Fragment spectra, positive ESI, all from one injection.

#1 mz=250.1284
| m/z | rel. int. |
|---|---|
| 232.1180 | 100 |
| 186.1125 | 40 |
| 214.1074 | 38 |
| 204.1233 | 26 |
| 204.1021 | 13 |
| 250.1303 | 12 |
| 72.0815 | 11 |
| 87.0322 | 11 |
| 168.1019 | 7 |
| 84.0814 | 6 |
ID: Ion C10H20NO6+, likely [M+H]+ of C10H19NO6; structure open. Likely class: Carboxylic acids and derivatives. tR 7.2 min.
Possible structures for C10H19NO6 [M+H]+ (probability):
CC(C)C(NCC1(O)OCC(O)C1O)C(=O)O (in silico), p=0.14
CC(C)C(NCC(=O)C(O)C(O)CO)C(=O)O, p=0.13
O=C(O)CCCCNCC1(O)OCC(O)C1O, p=0.04
something else, p=0.69
Assigned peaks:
72.0815: C4H10N+ (C6H10O6 lost)
84.0814: C5H10N+ (C5H10O6 lost)
168.1019: C9H14NO2+ (CH6O4 lost)
186.1125: C9H16NO3+ (CH2O2 + H2O lost)
204.1233: C9H18NO4+ (CH2O2 lost)
214.1074: C10H16NO4+ (2 H2O lost)
232.1180: C10H18NO5+ (H2O lost)
250.1303: C10H20NO6+ (precursor)

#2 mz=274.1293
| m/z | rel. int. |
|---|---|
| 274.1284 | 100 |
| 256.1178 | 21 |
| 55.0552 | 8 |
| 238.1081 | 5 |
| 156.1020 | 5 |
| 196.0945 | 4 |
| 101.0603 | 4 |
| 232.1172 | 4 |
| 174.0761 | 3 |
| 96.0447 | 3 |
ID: Composition C12H20NO6+; not identified further. tR 7.2 min.
Assigned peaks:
55.0552: C4H7+
96.0447: C5H6NO+ (C7H14O5 lost)
101.0603: C5H9O2+ (C7H11NO4 lost)
156.1020: C8H14NO2+ (C4H6O4 lost)
174.0761: C7H12NO4+ (C5H8O2 lost)
232.1172: C10H18NO5+ (C2H2O lost)
238.1081: C12H16NO4+ (2 H2O lost)
256.1178: C12H18NO5+ (H2O lost)
274.1284: C12H20NO6+ (precursor)

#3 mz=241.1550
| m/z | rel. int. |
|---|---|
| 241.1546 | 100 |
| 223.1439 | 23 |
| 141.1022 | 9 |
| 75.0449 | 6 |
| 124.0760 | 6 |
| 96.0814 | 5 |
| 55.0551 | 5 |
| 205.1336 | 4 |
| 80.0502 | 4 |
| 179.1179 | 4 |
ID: Ion C12H21N2O3+, likely [M+H]+ of C12H20N2O3; structure open. tR 7.2 min.
Possible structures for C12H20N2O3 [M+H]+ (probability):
O=C(O)CCCCN1CCCC2C(=O)NCC21, p=0.33
something else, p=0.67
Assigned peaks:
55.0551: C4H7+ (C8H14N2O3 lost)
75.0449: C3H7O2+ (C9H14N2O lost)
80.0502: C5H6N+ (C7H15NO3 lost)
96.0814: C6H10N+ (C6H11NO3 lost)
124.0760: C7H10NO+ (C5H11NO2 lost)
141.1022: C7H13N2O+ (C5H8O2 lost)
179.1179: C10H15N2O+ (C2H6O2 lost)
205.1336: C12H17N2O+ (2 H2O lost)
223.1439: C12H19N2O2+ (H2O lost)
241.1546: C12H21N2O3+ (precursor)

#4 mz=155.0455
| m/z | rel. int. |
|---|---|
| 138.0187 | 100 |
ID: Composition C6H7N2O3+; not identified further. tR 7.2 min.
Assigned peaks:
138.0187: C6H4NO3+ (NH3 lost)

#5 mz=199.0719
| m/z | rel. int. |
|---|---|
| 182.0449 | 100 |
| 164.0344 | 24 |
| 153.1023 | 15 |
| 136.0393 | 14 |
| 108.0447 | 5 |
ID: Ion C8H11N2O4+, likely [M+H]+ of C8H10N2O4; structure open. tR 7.3 min.
Possible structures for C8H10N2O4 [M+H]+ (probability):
4-(2-aminoethyl)-5-nitrobenzene-1,2-diol, NCCc1cc(O)c(O)cc1[N+](=O)[O-], p=0.27
4-(2-aminoethyl)-3-nitrobenzene-1,2-diol, NCCc1ccc(O)c(O)c1[N+](=O)[O-], p=0.07
5-(2-aminoethyl)-3-nitrobenzene-1,2-diol, NCCc1cc(O)c(O)c([N+](=O)[O-])c1, p=0.04
something else, p=0.62
Assigned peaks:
108.0447: C6H6NO+ (C2H5NO3 lost)
136.0393: C7H6NO2+ (CH5NO2 lost)
164.0344: C8H6NO3+ (H2O + NH3 lost)
182.0449: C8H8NO4+ (NH3 lost)

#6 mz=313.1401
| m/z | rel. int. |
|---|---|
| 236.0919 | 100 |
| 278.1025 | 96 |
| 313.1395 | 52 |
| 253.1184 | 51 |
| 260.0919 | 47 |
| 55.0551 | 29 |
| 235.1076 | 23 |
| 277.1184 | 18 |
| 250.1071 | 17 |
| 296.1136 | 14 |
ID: Ion C14H21N2O6+, likely [M+H]+ of C14H20N2O6; structure open. tR 7.3 min.
Assigned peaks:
55.0551: C4H7+
235.1076: C12H15N2O3+ (C2H6O3 lost)
236.0919: C12H14NO4+ (C2H7NO2 lost)
250.1071: C13H16NO4+ (CH5NO2 lost)
253.1184: C12H17N2O4+ (C2H4O2 lost)
260.0919: C14H14NO4+ (2 H2O + NH3 lost)
277.1184: C14H17N2O4+ (2 H2O lost)
278.1025: C14H16NO5+ (H2O + NH3 lost)
296.1136: C14H18NO6+ (NH3 lost)
313.1395: C14H21N2O6+ (precursor)

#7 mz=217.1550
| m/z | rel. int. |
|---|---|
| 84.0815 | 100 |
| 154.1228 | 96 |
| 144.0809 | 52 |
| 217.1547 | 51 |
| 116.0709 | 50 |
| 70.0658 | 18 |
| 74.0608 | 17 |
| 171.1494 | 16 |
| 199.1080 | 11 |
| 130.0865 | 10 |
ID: Ion C10H21N2O3+, likely [M+H]+ of C10H20N2O3; structure open. Likely class: Carboxylic acids and derivatives. tR 7.4 min.
Assigned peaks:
70.0658: C4H8N+ (C6H13NO3 lost)
74.0608: C3H8NO+ (C7H13NO2 lost)
84.0815: C5H10N+ (C5H11NO3 lost)
116.0709: C5H10NO2+ (C5H11NO lost)
130.0865: C6H12NO2+ (C4H9NO lost)
154.1228: C9H16NO+ (CH5NO2 lost)
171.1494: C9H19N2O+ (CH2O2 lost)
217.1547: C10H21N2O3+ (precursor)

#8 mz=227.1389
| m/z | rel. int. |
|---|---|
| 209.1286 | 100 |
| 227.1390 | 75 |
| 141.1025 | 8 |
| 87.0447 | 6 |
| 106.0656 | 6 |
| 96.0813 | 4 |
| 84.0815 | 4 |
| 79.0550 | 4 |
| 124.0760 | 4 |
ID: Ion C11H19N2O3+, likely [M+H]+ of C11H18N2O3; structure open. Likely class: Carboxylic acids and derivatives. tR 7.5 min.
Assigned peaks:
79.0550: C6H7+ (C5H12N2O3 lost)
84.0815: C5H10N+ (C6H9NO3 lost)
87.0447: C4H7O2+ (C7H12N2O lost)
96.0813: C6H10N+ (C5H9NO3 lost)
106.0656: C7H8N+ (C4H11NO3 lost)
124.0760: C7H10NO+ (C4H9NO2 lost)
141.1025: C7H13N2O+ (C4H6O2 lost)
209.1286: C11H17N2O2+ (H2O lost)
227.1390: C11H19N2O3+ (precursor)

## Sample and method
Organism or sample type: Homo sapiens
Mass spectrometer: Thermo Q Exactive HF hybrid Orbitrap
Sample metadata: clinical group: peanut allergic; material: feces; chromatography: HILIC; SeQuant ZIC-pHILIC (150 x 2.1 mm,5um); allergic infant: Allergic 8 yrs
Project: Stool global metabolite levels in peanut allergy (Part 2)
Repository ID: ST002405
